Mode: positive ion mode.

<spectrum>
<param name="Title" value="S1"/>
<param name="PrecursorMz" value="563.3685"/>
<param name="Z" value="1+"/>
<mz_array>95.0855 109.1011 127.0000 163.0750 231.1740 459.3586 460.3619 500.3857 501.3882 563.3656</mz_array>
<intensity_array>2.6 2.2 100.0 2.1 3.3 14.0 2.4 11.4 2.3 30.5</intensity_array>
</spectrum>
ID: The ion is C34H52NaO5+. This ion alone may not settle the call. Confidence 0.94. Retention time: 9.1 min.
Assigned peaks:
  563.3656: C34H52NaO5+ (precursor)
  459.3586: C31H48NaO+
  127.0000: C3H4NaO4+

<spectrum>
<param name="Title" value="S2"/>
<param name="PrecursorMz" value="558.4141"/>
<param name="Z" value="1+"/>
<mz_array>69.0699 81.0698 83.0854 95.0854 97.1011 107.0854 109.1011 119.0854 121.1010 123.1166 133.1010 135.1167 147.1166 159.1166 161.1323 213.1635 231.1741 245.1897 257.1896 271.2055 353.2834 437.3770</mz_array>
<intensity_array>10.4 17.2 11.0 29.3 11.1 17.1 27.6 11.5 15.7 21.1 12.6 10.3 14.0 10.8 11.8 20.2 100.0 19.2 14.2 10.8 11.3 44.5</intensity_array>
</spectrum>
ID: The ion is C34H56NO5+. Confidence 1.00. Retention time: 9.1 min.
Assigned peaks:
  437.3770: C31H49O+
  353.2834: C25H37O+
  271.2055: C19H27O+
  257.1896: C18H25O+
  245.1897: C17H25O+
  231.1741: C16H23O+
  213.1635: C16H21+
  161.1323: C12H17+
  159.1166: C12H15+
  147.1166: C11H15+
  135.1167: C10H15+
  133.1010: C10H13+
  123.1166: C9H15+
  121.1010: C9H13+
  119.0854: C9H11+
  109.1011: C8H13+
  107.0854: C8H11+
  97.1011: C7H13+
  95.0854: C7H11+
  83.0854: C6H11+
  81.0698: C6H9+
  69.0699: C5H9+

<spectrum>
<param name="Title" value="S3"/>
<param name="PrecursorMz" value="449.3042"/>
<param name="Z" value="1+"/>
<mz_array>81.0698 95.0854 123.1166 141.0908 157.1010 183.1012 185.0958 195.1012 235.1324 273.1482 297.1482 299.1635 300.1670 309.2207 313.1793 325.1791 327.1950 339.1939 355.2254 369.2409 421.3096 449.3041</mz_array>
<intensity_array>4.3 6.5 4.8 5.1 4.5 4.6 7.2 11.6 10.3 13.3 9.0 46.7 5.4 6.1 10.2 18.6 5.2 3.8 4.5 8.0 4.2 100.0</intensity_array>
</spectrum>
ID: Best ion formula, uncertain: C30H41O3+. Confidence 0.70. Retention time: 9.8 min.
Assigned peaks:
  449.3041: C30H41O3+ (precursor)
  421.3096: C29H41O2+ (CO lost)
  369.2409: C24H33O3+ (C6H8 lost)
  355.2254: C23H31O3+ (C7H10 lost)
  339.1939: C22H27O3+
  327.1950: C21H27O3+
  325.1791: C21H25O3+
  313.1793: C20H25O3+
  309.2207: C22H29O+
  299.1635: C19H23O3+
  297.1482: C19H21O3+
  273.1482: C17H21O3+
  235.1324: C14H19O3+
  195.1012: C11H15O3+
  185.0958: C13H13O+
  183.1012: C10H15O3+
  157.1010: C12H13+
  141.0908: C8H13O2+
  123.1166: C9H15+
  95.0854: C7H11+
  81.0698: C6H9+

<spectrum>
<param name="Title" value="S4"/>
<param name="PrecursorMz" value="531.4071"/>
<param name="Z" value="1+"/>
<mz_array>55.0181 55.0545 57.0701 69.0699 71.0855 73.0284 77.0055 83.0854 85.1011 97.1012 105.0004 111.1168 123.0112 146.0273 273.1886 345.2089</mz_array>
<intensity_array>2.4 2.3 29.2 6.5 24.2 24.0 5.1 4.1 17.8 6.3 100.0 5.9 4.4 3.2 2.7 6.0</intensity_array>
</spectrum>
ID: The ion is C30H59O5S+. Confidence 1.00. Retention time: 10.1 min.
Assigned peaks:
  345.2089: C18H33O4S+
  123.0112: C3H7O3S+
  111.1168: C8H15+
  105.0004: C3H5O2S+
  97.1012: C7H13+
  85.1011: C6H13+
  83.0854: C6H11+
  77.0055: C2H5OS+
  73.0284: C3H5O2+
  71.0855: C5H11+
  69.0699: C5H9+
  57.0701: C4H9+

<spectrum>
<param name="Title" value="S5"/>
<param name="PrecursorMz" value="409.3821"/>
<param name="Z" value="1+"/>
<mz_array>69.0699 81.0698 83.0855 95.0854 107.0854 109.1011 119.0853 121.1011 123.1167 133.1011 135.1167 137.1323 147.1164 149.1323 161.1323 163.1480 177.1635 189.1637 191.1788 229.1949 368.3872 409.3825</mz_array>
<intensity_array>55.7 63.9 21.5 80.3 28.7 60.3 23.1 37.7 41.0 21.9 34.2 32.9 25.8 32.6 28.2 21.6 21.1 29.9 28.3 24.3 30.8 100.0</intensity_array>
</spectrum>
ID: The ion is C30H49+. Confidence 1.00. Retention time: 10.5 min.
Assigned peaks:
  409.3825: C30H49+ (precursor)
  229.1949: C17H25+
  191.1788: C14H23+
  189.1637: C14H21+
  177.1635: C13H21+
  163.1480: C12H19+
  161.1323: C12H17+
  149.1323: C11H17+
  147.1164: C11H15+
  137.1323: C10H17+
  135.1167: C10H15+
  133.1011: C10H13+
  123.1167: C9H15+
  121.1011: C9H13+
  119.0853: C9H11+
  109.1011: C8H13+
  107.0854: C8H11+
  95.0854: C7H11+
  83.0855: C6H11+
  81.0698: C6H9+
  69.0699: C5H9+

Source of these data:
Organism or sample type: Alternaria
Mass spectrometer: Q Exactive
Study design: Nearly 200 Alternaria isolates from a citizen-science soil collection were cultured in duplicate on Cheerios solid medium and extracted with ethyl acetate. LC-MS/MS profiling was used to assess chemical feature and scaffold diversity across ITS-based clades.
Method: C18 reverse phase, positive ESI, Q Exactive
Material: fungal culture extract
Time: 3 weeks
Extract: ethyl acetate
Study: Chemical and Genetic Fungal Diversity
